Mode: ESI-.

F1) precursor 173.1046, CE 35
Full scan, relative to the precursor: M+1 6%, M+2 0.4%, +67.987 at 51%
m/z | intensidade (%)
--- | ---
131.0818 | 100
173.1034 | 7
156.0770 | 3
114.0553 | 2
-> Arginine, NC(N)=NCCCC(N)C(=O)O; C6H14N4O2, [M-H]-. No standard was run. Class: Carboxylic acids and derivatives. (p = 0.92). Observed at 37 s.
Peaks: 131.0818: C5H11N2O2- (CH2N2 lost); 173.1034: C6H13N4O2- (precursor)
Possible structures for C6H14N4O2 [M-H]- (probability): Arginine, NC(N)=NCCCC(N)C(=O)O (92%); none of these (8%)

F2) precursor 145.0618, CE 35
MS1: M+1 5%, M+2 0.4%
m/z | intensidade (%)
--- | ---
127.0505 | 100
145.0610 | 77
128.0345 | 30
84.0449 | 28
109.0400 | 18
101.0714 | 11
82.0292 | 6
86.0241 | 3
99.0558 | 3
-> Composition C5H9N2O3-; not identified further. Class: Carboxylic acids and derivatives. (p = 1.00). Observed at 41 s.
Peaks: 82.0292: C4H4NO- (CH5NO2 lost); 84.0449: C4H6NO- (CH3NO2 lost); 101.0714: C4H9N2O- (CO2 lost); 109.0400: C5H5N2O- (2 H2O lost); 127.0505: C5H7N2O2- (H2O lost); 128.0345: C5H6NO3- (NH3 lost); 145.0610: C5H9N2O3- (precursor)

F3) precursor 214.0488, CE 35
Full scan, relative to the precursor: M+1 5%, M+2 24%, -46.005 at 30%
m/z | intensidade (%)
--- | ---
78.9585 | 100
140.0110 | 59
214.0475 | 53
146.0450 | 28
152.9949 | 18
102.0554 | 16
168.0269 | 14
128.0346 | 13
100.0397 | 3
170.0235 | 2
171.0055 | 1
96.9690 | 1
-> Composition C5H13NO6P-; not identified further. (p = 1.00). Observed at 42 s.
Peaks: 78.9585: O3P-; 102.0554: C4H8NO2-; 128.0346: C5H6NO3- (H7O3P lost); 140.0110: C2H7NO4P- (C3H6O2 lost); 152.9949: C3H6O5P- (C2H7NO lost); 214.0475: C5H13NO6P- (precursor)

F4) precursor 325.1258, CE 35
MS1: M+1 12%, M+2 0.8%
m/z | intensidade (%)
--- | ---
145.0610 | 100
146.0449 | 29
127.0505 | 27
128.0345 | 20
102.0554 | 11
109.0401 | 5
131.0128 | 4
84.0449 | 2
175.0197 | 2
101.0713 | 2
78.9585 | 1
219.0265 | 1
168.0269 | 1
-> Level 4: C11H21N2O9-. Observed at 42 s.
Peaks: 102.0554: C4H8NO2-; 109.0401: C5H5N2O-; 127.0505: C5H7N2O2-; 128.0345: C5H6NO3-; 145.0610: C5H9N2O3-; 146.0449: C5H8NO4-

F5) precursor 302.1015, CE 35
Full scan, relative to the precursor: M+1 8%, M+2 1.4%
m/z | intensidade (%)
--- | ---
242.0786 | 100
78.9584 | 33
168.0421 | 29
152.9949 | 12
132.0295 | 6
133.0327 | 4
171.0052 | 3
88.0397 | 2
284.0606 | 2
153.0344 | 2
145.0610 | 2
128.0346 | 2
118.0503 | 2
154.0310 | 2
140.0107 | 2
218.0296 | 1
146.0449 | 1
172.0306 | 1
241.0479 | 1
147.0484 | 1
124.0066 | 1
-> Composition C9H21NO8P-; not identified further. (p = 1.00). Observed at 42 s.
Peaks: 78.9584: O3P-; 132.0295: C4H6NO4-; 152.9949: C3H6O5P-; 168.0421: C4H11NO4P-; 242.0786: C7H17NO6P- (C2H4O2 lost)
Possible structures (probability): Glycero-3-phosphocholine, C[N+](C)(C)CCOP(=O)([O-])OCC(O)CO as [M+HCOO]- (28%); CN(C)CCOP(=O)(O)OCC(O)CO as [M+CH3COO]- (9%); beta-glycerylphosphocholine, C[N+](C)(C)CCOP(=O)([O-])OC(CO)CO as [M+HCOO]- (5%); none of these (58%)

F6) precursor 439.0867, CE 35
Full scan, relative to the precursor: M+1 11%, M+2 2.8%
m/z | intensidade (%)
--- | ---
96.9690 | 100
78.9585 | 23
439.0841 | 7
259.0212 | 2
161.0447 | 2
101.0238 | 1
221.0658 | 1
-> C12H24O15P-; most likely C12H25O15P as [M-H]-. No structure assigned. (p = 0.98). Observed at 51 s.
Peaks: 78.9585: O3P-; 96.9690: H2O4P-; 439.0841: C12H24O15P- (precursor)

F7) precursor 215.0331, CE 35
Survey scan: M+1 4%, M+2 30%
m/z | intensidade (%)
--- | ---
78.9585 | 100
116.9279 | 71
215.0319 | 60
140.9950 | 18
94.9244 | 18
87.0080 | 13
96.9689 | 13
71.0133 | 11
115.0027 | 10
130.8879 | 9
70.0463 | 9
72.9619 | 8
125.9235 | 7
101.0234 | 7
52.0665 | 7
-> Composition C5H12O7P-; not identified further. Class: Organic phosphoric acids and derivatives. (p = 0.98). Observed at 54 s.
Peaks: 71.0133: C3H3O2-; 78.9585: O3P-; 87.0080: C3H3O3-; 96.9689: H2O4P-; 101.0234: C4H5O3-; 115.0027: C4H3O4-; 140.9950: C2H6O5P- (C3H6O2 lost); 215.0319: C5H12O7P- (precursor)

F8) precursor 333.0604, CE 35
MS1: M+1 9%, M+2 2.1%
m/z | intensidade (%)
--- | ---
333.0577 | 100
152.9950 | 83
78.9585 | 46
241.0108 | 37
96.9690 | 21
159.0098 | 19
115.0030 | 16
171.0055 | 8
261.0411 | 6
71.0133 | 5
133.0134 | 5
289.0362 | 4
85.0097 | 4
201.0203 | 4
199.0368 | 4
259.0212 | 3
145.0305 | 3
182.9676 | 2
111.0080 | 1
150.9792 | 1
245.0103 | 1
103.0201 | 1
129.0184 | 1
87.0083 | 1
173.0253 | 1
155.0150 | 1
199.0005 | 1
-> C9H18O11P-; most likely C9H19O11P as [M-H]-. No structure assigned. (p = 1.00). Observed at 65 s.
Peaks: 71.0133: C3H3O2-; 78.9585: O3P-; 96.9690: H2O4P-; 115.0030: C4H3O4-; 133.0134: C4H5O5-; 152.9950: C3H6O5P-; 171.0055: C3H8O6P-; 199.0368: C5H12O6P-; 241.0108: C6H10O8P- (C3H8O3 lost); 259.0212: C6H12O9P- (C3H6O2 lost); 333.0577: C9H18O11P- (precursor)
Possible structures for C9H19O11P [M-H]- (probability): Glycerylphosphoinositol, O=P(O)(OCC(O)CO)OC1C(O)C(O)C(O)C(O)C1O (33%); O=P(O)(OC(CO)CO)OC1C(O)C(O)C(O)C(O)C1O (in silico) (5%); none of these (62%)

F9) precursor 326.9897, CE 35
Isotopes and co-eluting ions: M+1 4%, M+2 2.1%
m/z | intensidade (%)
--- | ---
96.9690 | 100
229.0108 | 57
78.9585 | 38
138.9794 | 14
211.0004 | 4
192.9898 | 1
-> Composition C5H13O12P2-; not identified further. (p = 0.99). Observed at 68 s.
Peaks: 78.9585: O3P-; 96.9690: H2O4P-; 138.9794: C2H4O5P-; 229.0108: C5H10O8P- (H3PO4 lost)

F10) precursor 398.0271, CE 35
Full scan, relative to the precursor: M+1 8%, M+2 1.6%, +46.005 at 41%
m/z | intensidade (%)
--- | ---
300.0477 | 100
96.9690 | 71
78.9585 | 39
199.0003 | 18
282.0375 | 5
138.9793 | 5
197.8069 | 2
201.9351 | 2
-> Composition C8H18NO13P2-; not identified further. (p = 0.96). Observed at 83 s.
Peaks: 78.9585: O3P-; 96.9690: H2O4P-; 138.9793: C2H4O5P-; 199.0003: C4H8O7P-; 300.0477: C8H15NO9P- (H3PO4 lost)

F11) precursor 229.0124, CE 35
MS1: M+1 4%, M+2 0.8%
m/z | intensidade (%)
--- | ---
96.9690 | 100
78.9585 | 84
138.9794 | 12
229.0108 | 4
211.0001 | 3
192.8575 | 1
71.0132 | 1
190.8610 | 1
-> Composition C5H10O8P-; not identified further. (p = 1.00). Observed at 86 s.
Peaks: 78.9585: O3P-; 96.9690: H2O4P-; 138.9794: C2H4O5P- (C3H6O3 lost); 229.0108: C5H10O8P- (precursor)

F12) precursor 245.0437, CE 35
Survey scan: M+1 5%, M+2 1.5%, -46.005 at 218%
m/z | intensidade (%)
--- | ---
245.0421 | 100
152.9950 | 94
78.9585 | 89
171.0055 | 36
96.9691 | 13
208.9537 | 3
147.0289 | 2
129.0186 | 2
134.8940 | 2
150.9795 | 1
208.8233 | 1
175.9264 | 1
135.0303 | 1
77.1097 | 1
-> Composition C6H14O8P-; not identified further. (p = 1.00). Observed at 90 s.
Peaks: 78.9585: O3P-; 96.9691: H2O4P-; 152.9950: C3H6O5P- (C3H8O3 lost); 171.0055: C3H8O6P- (C3H6O2 lost); 245.0421: C6H14O8P- (precursor)

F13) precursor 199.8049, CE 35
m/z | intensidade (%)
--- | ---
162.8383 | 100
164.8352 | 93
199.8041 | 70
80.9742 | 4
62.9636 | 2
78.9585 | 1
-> Unassigned. Observed at 92 s.

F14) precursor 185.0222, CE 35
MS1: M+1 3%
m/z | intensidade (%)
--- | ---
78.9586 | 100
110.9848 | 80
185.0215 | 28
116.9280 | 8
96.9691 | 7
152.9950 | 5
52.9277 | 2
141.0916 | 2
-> Composition C4H10O6P-; not identified further. Class: Organic phosphoric acids and derivatives. (p = 1.00). Observed at 97 s.
Peaks: 78.9586: O3P-; 96.9691: H2O4P- (C4H8O2 lost); 110.9848: CH4O4P- (C3H6O2 lost); 152.9950: C3H6O5P- (CH4O lost); 185.0215: C4H10O6P- (precursor)

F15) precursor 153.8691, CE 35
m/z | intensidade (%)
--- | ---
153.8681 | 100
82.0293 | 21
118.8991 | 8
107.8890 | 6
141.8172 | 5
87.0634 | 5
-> No annotation. Observed at 107 s.

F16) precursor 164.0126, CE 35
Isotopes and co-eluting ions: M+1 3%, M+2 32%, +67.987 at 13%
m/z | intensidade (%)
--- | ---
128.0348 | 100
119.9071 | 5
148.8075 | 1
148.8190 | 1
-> Composition C5H7ClNO3-; not identified further. (p = 0.99). Observed at 108 s.
Peaks: 128.0348: C5H6NO3- (HCl lost)
Possible structures (probability): Pyroglutamic acid, O=C1CCC(C(=O)O)N1 as [M+Cl]- (28%); 2-amino-5-chloro-5-oxopentanoic acid, NC(CCC(=O)Cl)C(=O)O as [M-H]- (14%); 4-(carbonochloridoylamino)butanoic acid, O=C(O)CCCNC(=O)Cl as [M-H]- (6%); 4-Oxoproline, O=C1CNC(C(=O)O)C1 as [M+Cl]- (3%); none of these (49%)

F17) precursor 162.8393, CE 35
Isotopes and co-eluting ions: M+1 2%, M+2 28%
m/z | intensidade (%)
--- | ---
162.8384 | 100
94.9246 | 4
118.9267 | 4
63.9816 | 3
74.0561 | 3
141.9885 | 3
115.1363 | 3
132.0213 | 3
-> No annotation. Observed at 112 s.

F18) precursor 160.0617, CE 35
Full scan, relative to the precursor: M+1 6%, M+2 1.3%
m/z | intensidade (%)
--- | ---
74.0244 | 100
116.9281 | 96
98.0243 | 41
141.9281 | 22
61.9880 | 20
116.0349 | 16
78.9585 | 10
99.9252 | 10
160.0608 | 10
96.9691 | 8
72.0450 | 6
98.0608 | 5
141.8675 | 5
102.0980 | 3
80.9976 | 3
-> Composition C6H10NO4-; not identified further. Class: Carboxylic acids and derivatives. (p = 0.99). Observed at 116 s.
Peaks: 72.0450: C3H6NO- (C3H4O3 lost); 74.0244: C2H4NO2- (C4H6O2 lost); 98.0243: C4H4NO2- (C2H6O2 lost); 98.0608: C5H8NO- (CH2O3 lost); 116.0349: C4H6NO3- (C2H4O lost); 160.0608: C6H10NO4- (precursor)

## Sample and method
Organism or sample type: Homo sapiens
Mass spectrometer: Thermo Fusion Tribrid Orbitrap
Study design: The study examines how faecal microbiota transplantation combined with an anti-inflammatory diet changes the mucosal metabolome in ulcerative colitis. Recto-sigmoidal biopsies were taken from non-IBD controls and from patients before and after 7 weekly FMT-AID sessions.
Treatment: none (non-IBD control)
Material: colon biopsy
Clinical group: non-IBD control
This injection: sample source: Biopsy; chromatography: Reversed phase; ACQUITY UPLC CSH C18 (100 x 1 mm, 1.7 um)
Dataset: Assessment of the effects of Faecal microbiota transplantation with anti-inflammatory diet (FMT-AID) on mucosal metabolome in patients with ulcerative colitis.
